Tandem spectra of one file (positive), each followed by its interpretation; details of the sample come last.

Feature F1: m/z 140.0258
(63.023,7) C5H3+ (C2H4ClN lost) / (72.984,45) C3H2Cl+ (C4H5N lost) / (76.027,3) / (93.058,4) / (99.000,100) C5H4Cl+ (C2H3N lost) / (108.025,4) / (124.915,3) / (140.027,9) precursor
Result: Best ion formula, uncertain: C7H7ClN+. RT = 2.1 min Energy setting: 53.

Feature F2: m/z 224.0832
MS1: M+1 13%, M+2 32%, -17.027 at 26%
(67.055,4) C5H7+ / (89.039,10) / (90.047,3) / (99.000,5) / (115.055,8) C9H7+ / (116.062,7) / (125.016,100) C7H6Cl+ (C5H9NO lost) / (128.062,8) / (129.070,7) C10H9+ (C2H6ClNO lost) / (151.031,3) C9H8Cl+ (C3H7NO lost) / (152.062,4) / (153.070,6) / (154.078,4) / (163.031,4) C10H8Cl+ (C2H7NO lost) / (165.011,4) C9H6ClO+ (C3H9N lost) / (179.063,12) C11H12Cl+ (CH3NO lost) / (207.058,23) C12H12ClO+ (NH3 lost) / (224.084,9) precursor
Result: Level 3: C12H14ClNO | [M+H]+ | Norketamine or isomer | NC1(c2ccccc2Cl)CCCCC1=O. Class: Benzenoids > Benzene and substituted derivatives. RT = 2.1 min Energy setting: 53.

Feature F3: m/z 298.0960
(61.011,19) C2H5S+ / (75.027,12) C3H7S+ / (90.942,4) / (91.953,5) / (94.040,9) C4H4N3+ / (109.051,4) / (119.036,25) C5H3N4+ / (136.062,100) C5H6N5+ protonated adenine / (137.046,13) C5H5N4O+ / (298.097,11) precursor
Result: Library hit: 5'-methylthioadenosine; C11H15N5O3S; [M+H]+; c12ncn(C3OC(CSC)C(O)C3O)c1ncnc2N. Compound class: 5-deoxyribonucleosides. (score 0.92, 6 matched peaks). RT = 2.2 min Energy setting: 53.

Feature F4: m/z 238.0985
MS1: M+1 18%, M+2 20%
(68.980,4) / (79.067,4) / (89.039,11) C7H5+ / (114.984,4) / (115.055,8) C9H7+ / (116.063,7) / (119.051,4) / (125.016,100) C7H6Cl+ / (128.063,14) C10H8+• / (129.070,7) C10H9+ / (152.061,5) / (153.071,7) / (163.031,7) C10H8Cl+ (C3H9NO lost) / (179.063,8) C11H12Cl+ (C2H5NO lost) / (207.058,8) C12H12ClO+ (CH5N lost) / (238.101,17) precursor
Result: Ion formula C13H17ClNO+; adduct and structure open. Likely class: Benzene and substituted derivatives. RT = 2.2 min Energy setting: 53.

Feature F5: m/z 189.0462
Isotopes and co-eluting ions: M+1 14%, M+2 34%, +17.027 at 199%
(128.062,7) / (149.015,2) / (152.062,35) / (153.070,100) C12H9+ (HCl lost) / (154.078,59) C12H10+• / (169.065,4) / (189.047,29) precursor
Result: Ion formula C12H10Cl+; adduct and structure open. RT = 2.2 min Energy setting: 53.

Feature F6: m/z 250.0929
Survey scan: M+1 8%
(67.018,4) C4H3O+ / (67.055,6) C5H7+ / (89.039,4) C7H5+ / (94.040,9) C4H4N3+ / (115.054,5) / (119.036,27) C5H3N4+ / (127.013,29) / (128.062,9) / (129.070,6) / (136.062,100) C5H6N5+ / (137.046,13) C5H5N4O+ / (140.991,5) / (154.077,4) / (209.055,21) C7H7N5O3+• / (250.094,21) precursor
Result: Likely formula C10H11N5O3 ([M+H]+, ion C10H12N5O3+). RT = 2.4 min Energy setting: 53.
Structure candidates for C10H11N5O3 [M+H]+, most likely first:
Nc1ncnc2c1ncn2C1C=C(O)C(CO)O1 (in silico): 0.13
Nc1ncnc2c1ncn2C1OC(CO)C=C1O: 0.11
Nc1ncnc2c1ncn2C1OC(CO)C2OC21: 0.07
not listed: 0.69

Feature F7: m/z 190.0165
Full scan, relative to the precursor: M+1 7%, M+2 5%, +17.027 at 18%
(65.039,86) C5H5+ / (80.050,49) C5H6N+ / (92.050,33) C6H6N+ (H2O4S lost) / (109.053,57) C6H7NO+• / (110.061,100) C6H8NO+ (SO3 lost) / (135.888,20) / (154.073,23)
Result: Likely formula C6H7NO4S ([M+H]+, ion C6H8NO4S+). Likely class: Organic sulfuric acids and derivatives. RT = 2.5 min Energy setting: 53.
Structure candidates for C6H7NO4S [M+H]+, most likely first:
2-Aminophenyl sulfate, Nc1ccccc1OS(=O)(=O)O: 0.16
4-aminophenyl hydrogen sulfate, Nc1ccc(OS(=O)(=O)O)cc1: 0.05
not listed: 0.79

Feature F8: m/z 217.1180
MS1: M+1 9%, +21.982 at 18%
(56.050,31) C3H6N+ / (84.081,86) C5H10N+ / (91.952,19) / (112.076,100) C6H10NO+ / (152.069,10)
Result: Ion formula C9H17N2O4+; adduct and structure open. Likely class: Carboxylic acids and derivatives. RT = 2.5 min Energy setting: 53.

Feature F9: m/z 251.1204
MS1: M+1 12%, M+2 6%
(61.011,12) C2H5S+ / (91.055,44) C7H7+ / (95.049,15) C6H7O+ / (103.055,13) C8H7+ / (117.058,12) C8H7N+• / (118.066,32) C8H8N+ / (120.081,53) C8H10N+ / (144.082,7) C10H10N+ / (146.061,100) C9H8NO+ / (175.087,25) C10H11N2O+ (C3H8S lost) / (203.119,16) C12H15N2O+ (CH4S lost) / (251.122,30) precursor
Result: Ion formula C13H19N2OS+; adduct and structure open. RT = 2.5 min Energy setting: 53.

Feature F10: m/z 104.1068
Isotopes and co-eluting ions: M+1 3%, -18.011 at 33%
(58.066,24) C3H8N+ dimethyliminium / (59.073,2) / (60.081,36) C3H10N+ protonated trimethylamine / (61.007,2) / (91.952,6) / (104.107,100) precursor
Result: C5H14NO, seen as [M]+; assigned to Choline, C[N+](C)(C)CCO. Likely class: Organonitrogen compounds. RT = 2.7 min Energy setting: 53.
Structure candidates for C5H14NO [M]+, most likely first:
Choline, C[N+](C)(C)CCO: 0.92
not listed: 0.08

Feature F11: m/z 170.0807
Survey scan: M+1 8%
(55.055,44) C4H7+ / (65.039,5) C5H5+ / (67.042,6) / (67.055,11) C5H7+ / (69.034,8) C4H5O+ / (79.055,7) C6H7+ (C2H5NO3 lost) / (80.050,6) C5H6N+ (C3H6O3 lost) / (81.058,15) / (82.065,14) C5H8N+ (C3H4O3 lost) / (91.949,5) / (93.058,8) / (94.065,8) C6H8N+ (C2H4O3 lost) / (95.049,11) C6H7O+ (C2H5NO2 lost) / (96.081,33) C6H10N+ (C2H2O3 lost) / (108.935,6) / (124.076,100) C7H10NO+ (CH2O2 lost) / (142.087,17) C7H12NO2+ (CO lost) / (170.082,45) precursor
Result: Ion formula C8H12NO3+; adduct and structure open. RT = 2.7 min Energy setting: 53.

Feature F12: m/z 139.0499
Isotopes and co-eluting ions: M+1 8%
(54.034,18) C3H4N+ (C3H3NO2 lost) / (56.050,21) C3H6N+ (C3HNO2 lost) / (66.034,22) C4H4N+ (C2H3NO2 lost) / (67.019,8) C4H3O+ (C2H4N2O lost) / (70.029,19) C3H4NO+ (C3H3NO lost) / (75.023,8) / (78.034,100) C5H4N+ (CH3NO2 lost) / (94.029,64) C5H4NO+ (CH3NO lost) / (105.043,10) / (121.039,8) C6H5N2O+ (H2O lost) / (139.051,33) precursor
Result: Ion formula C6H7N2O2+; adduct and structure open. Likely class: Pyridines and derivatives. RT = 2.8 min Energy setting: 53.

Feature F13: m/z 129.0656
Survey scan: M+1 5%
(56.014,72) C2H2NO+ (C3H7NO lost) / (58.066,98) C3H8N+ (C2HNO2 lost) / (69.034,100) C4H5O+ (CH4N2O lost) / (71.013,36) / (73.040,25) C2H5N2O+ (C3H4O lost) / (74.069,20) / (84.045,70) C4H6NO+ (CH3NO lost) / (84.887,22) / (86.060,78) C4H8NO+ (HNCO lost) / (88.076,29)
Result: C5H8N2O2, seen as [M+H]+. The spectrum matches 5,6-dihydro thymine, CC1CNC(=O)NC1=O (MSI level 2). Class: Diazines. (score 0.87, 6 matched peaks). RT = 2.8 min Energy setting: 53.

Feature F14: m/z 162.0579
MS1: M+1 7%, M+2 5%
(55.055,2) / (57.988,3) / (58.066,100) C3H8N+ / (58.995,94) C2H3S+ / (65.039,4) / (68.049,2) / (73.011,6) C3H5S+ (C3H7NO2 lost) / (82.065,2) / (86.990,13) C3H3OS+ (C3H9NO lost) / (89.039,14) / (99.027,17) C5H7S+ (CH5NO2 lost) / (105.001,5) C3H5O2S+ (C3H7N lost) / (116.050,12) / (145.032,5) C6H9O2S+ (NH3 lost) / (162.056,42)
Result: Likely formula C6H11NO2S ([M+H]+, ion C6H12NO2S+). Likely class: Carboxylic acids and derivatives. RT = 2.9 min Energy setting: 53.
Structure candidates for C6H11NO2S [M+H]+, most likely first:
CC1(C)NC(C(=O)O)CS1: 0.29
2-ethyl-1,3-thiazolidine-4-carboxylic acid, CCC1NC(C(=O)O)CS1: 0.24
6-methylthiomorpholine-3-carboxylic acid, CC1CNC(C(=O)O)CS1: 0.04
not listed: 0.43

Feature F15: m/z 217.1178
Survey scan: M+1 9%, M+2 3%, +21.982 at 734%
(70.065,100) C4H8N+ / (91.951,3) / (112.076,22) C6H10NO+ / (115.087,3) C5H11N2O+ / (116.071,2) C5H10NO2+ / (157.098,2) C7H13N2O2+ (C2H4O2 lost) / (175.108,3) C7H15N2O3+ (C2H2O lost)
Result: Tentative: 2,5-Bis(acetylamino)pentanoic acid (C9H16N2O4, [M+H]+), CC(=O)NCCCC(NC(C)=O)C(=O)O, or a close isomer. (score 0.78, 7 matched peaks). RT = 2.9 min Energy setting: 53.

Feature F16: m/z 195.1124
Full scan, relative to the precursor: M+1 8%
(80.072,2) / (86.060,100) C4H8NO+ / (89.039,5) C7H5+ / (110.060,18) C6H8NO+ (C4H7NO lost) / (125.016,5) / (195.114,11) precursor
Result: Ion formula C10H15N2O2+; adduct and structure open. RT = 2.9 min Energy setting: 53.

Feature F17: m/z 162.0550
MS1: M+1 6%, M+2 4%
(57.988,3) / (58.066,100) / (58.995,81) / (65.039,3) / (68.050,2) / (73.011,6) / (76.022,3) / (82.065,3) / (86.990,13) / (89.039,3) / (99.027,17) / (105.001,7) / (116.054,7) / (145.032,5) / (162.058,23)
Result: No confident match or formula. RT = 2.9 min Energy setting: 53.

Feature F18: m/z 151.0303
(89.039,4) / (91.949,4) / (102.124,3) / (113.964,5) / (115.055,100) C9H7+ (HCl lost) / (116.062,81) C9H8+• / (125.016,3) / (151.031,48) precursor
Result: Ion formula C9H8Cl+; adduct and structure open. RT = 3.0 min Energy setting: 53.

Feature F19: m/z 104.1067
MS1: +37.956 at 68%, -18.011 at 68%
(58.066,28) C3H8N+ (C2H6O lost) / (60.081,24) C3H10N+ (C2H4O lost) / (62.015,4) / (63.023,19) / (91.948,4) / (91.953,4) / (104.107,100) precursor
Result: Ion formula C5H14NO+; adduct and structure open. Likely class: Organonitrogen compounds. RT = 3.1 min Energy setting: 53.

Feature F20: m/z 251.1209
(53.039,4) / (61.011,12) C2H5S+ / (65.039,4) / (89.042,5) C4H9S+ / (91.054,38) C7H7+ / (93.070,4) C7H9+ / (95.049,12) C6H7O+ / (103.054,10) C8H7+ / (117.058,7) / (118.066,20) C8H8N+ / (120.081,52) C8H10N+ / (127.013,4) / (128.016,6) C5H6NOS+ / (146.060,100) C9H8NO+ / (175.087,19) C10H11N2O+ (C3H8S lost) / (203.118,19) C12H15N2O+ (CH4S lost) / (210.059,5) / (251.122,34) precursor
Result: Ion formula C13H19N2OS+; adduct and structure open. RT = 3.1 min Energy setting: 53.

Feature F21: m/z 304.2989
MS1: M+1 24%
(58.066,25) C3H8N+ / (65.039,12) C5H5+ / (91.055,100) C7H7+ / (212.238,7) C14H30N+ (C7H8 lost) / (304.301,27) precursor
Result: [M]+ of C21H38N: Benzododecinium, CCCCCCCCCCCC[N+](C)(C)Cc1ccccc1, or an isomer much like it. RT = 3.2 min Energy setting: 53.
Structure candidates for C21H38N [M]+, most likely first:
Benzododecinium, CCCCCCCCCCCC[N+](C)(C)Cc1ccccc1: 0.97
not listed: 0.03

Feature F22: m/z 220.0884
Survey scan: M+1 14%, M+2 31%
(89.039,7) C7H5+ / (115.055,17) C9H7+ / (125.016,46) C7H6Cl+ (C6H9N lost) / (128.062,45) C10H8+• / (141.070,17) C11H9+ (C2H6ClN lost) / (145.065,8) / (149.016,30) C9H6Cl+ (C4H9N lost) / (152.027,16) C8H7ClN+ (C5H8 lost) / (152.062,16) / (153.070,21) / (154.078,10) C12H10+• / (155.061,9) / (155.086,5) C12H11+ (CH4ClN lost) / (156.094,9) C12H12+• / (157.089,8) C11H11N+• / (163.031,38) C10H8Cl+ (C3H7N lost) / (191.064,4) C12H12Cl+ (CH3N lost) / (220.089,100) precursor
Result: Ion formula C13H15ClN+; adduct and structure open. Likely class: Benzene and substituted derivatives. RT = 3.3 min Energy setting: 53.

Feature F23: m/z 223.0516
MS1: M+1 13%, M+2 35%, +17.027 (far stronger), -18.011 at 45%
(102.047,17) C8H6+• / (115.055,63) C9H7+ / (125.016,32) C7H6Cl+ (C5H6O2 lost) / (128.062,36) C10H8+• / (137.016,11) C8H6Cl+ (C4H6O2 lost) / (141.070,100) C11H9+ (CH3ClO2 lost) / (142.078,52) C11H10+• / (145.065,8) C10H9O+ (C2H3ClO lost) / (149.016,10) C9H6Cl+ (C3H6O2 lost) / (152.062,26) C12H8+• / (162.024,12) C10H7Cl+• / (163.031,19) C10H8Cl+ (C2H4O2 lost) / (169.065,13) C12H9O+ (H3ClO lost) / (170.073,16) C12H10O+• / (177.047,20) C11H10Cl+ (CH2O2 lost) / (179.027,12) C10H8ClO+ (C2H4O lost) / (205.041,16) C12H10ClO+ (H2O lost) / (223.052,10) precursor
Result: Ion formula C12H12ClO2+; adduct and structure open. RT = 3.3 min Energy setting: 53.

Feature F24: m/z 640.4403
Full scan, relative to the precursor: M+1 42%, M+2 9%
(55.055,26) C4H7+ / (57.070,68) C4H9+ / (65.039,17) C5H5+ / (67.055,41) C5H7+ / (68.998,33) C3HO2+ / (71.086,25) C5H11+ / (79.055,22) C6H7+ / (81.070,18) C6H9+ / (91.952,21) / (95.050,32) C6H7O+ / (95.086,23) C7H11+ / (107.050,29) C7H7O+ / (110.037,17) C6H6O2+• / (123.045,54) C7H7O2+ / (125.060,28) C7H9O2+ / (149.060,21) C9H9O2+ / (447.384,70) C29H51O3+ / (640.444,100) precursor
Result: Likely formula C35H58O9 ([M+NH4]+, ion C35H62NO9+). RT = 3.4 min Energy setting: 53.
Structure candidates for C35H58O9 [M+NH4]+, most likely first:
CCCCCCCCCCCCCCCCCCCCCC(=O)Cc1cc(O)cc(OC2OC(C(=O)O)C(O)C(O)C2O)c1 (in silico): 0.22
not listed: 0.78

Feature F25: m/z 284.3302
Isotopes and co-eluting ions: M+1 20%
(57.070,10) C4H9+ / (58.066,8) C3H8N+ / (60.081,47) C3H10N+ / (71.086,5) C5H11+ / (105.970,1) / (122.060,2) / (182.132,1) / (188.813,1) / (215.896,1) / (284.332,100) precursor
Result: Likely formula C19H42N ([M]+, ion C19H42N+). Likely class: Organonitrogen compounds. RT = 3.5 min Energy setting: 53.
Structure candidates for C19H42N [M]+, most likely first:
cetrimonium, CCCCCCCCCCCCCCCC[N+](C)(C)C: 0.17
not listed: 0.83

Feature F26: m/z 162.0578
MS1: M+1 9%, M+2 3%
(55.915,3) / (58.066,97) C3H8N+ / (58.995,100) C2H3S+ / (65.039,7) C5H5+ (CH7NO2S lost) / (73.011,4) C3H5S+ (C3H7NO2 lost) / (82.065,4) C5H8N+ (CH4O2S lost) / (86.990,7) C3H3OS+ (C3H9NO lost) / (99.026,19) C5H7S+ (CH5NO2 lost) / (105.001,11) C3H5O2S+ (C3H7N lost) / (116.053,8) C5H10NS+ (CH2O2 lost) / (146.096,4) / (159.139,3) / (162.058,17) precursor
Result: Ion formula C6H12NO2S+; adduct and structure open. Likely class: Carboxylic acids and derivatives. RT = 3.7 min Energy setting: 53.

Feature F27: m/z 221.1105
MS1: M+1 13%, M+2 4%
(58.066,4) C3H8N+ / (62.006,8) CH4NS+ / (71.991,25) C2H2NS+ / (73.011,8) C3H5S+ / (75.027,2) C3H7S+ / (79.055,6) / (90.038,33) C3H8NS+ / (95.049,3) / (100.022,3) C4H6NS+ (piece *C1=NCCCS1) / (103.055,6) C8H7+ / (105.070,12) C8H9+ (piece *c1c(C)cccc1C) / (106.065,7) C7H8N+ / (120.081,8) C8H10N+ (piece *Nc1c(C)cccc1C) / (121.089,4) C8H11N+• / (130.065,3) C9H8N+ (C3H9NS lost) / (147.092,6) C9H11N2+ (C3H6S lost) / (164.053,11) C9H10NS+ (C3H7N lost) / (221.111,100) precursor
Result: Neutral formula C12H16N2S ([M+H]+); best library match Xylazine, SMILES Cc1cccc(C)c1NC1=NCCCS1. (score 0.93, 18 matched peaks). RT = 4.0 min Energy setting: 53.

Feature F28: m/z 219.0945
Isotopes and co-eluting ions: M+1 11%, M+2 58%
(91.054,13) C7H7+ / (103.055,3) / (117.058,6) / (118.065,15) C8H8N+ / (120.081,3) / (128.050,3) / (130.065,4) C9H8N+ (C3H7NS lost) / (134.019,3) / (135.027,47) C8H7S+ (C4H8N2 lost) / (145.076,3) / (146.061,4) / (147.092,4) C9H11N2+ (C3H4S lost) / (162.038,93) C9H8NS+ (C3H7N lost) / (191.064,11) C10H11N2S+ (C2H4 lost) / (219.096,100) precursor
Result: Likely formula C12H14N2S ([M+H]+, ion C12H15N2S+). RT = 4.1 min Energy setting: 53.

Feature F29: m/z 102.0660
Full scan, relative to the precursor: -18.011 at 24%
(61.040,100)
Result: Ion formula C3H8N3O+; adduct and structure open. RT = 4.2 min Energy setting: 53.

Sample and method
Sample origin: Rattus norvegicus
Instrument: Thermo Q Exactive Orbitrap
Study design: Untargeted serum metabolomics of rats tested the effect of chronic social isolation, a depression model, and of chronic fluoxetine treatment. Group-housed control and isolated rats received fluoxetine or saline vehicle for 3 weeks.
Run details: health: chronic social isolation (depression model); treatment: vehicle (saline); time: 3 weeks treatment; material: serum; group: Chronic social isolation
Dataset: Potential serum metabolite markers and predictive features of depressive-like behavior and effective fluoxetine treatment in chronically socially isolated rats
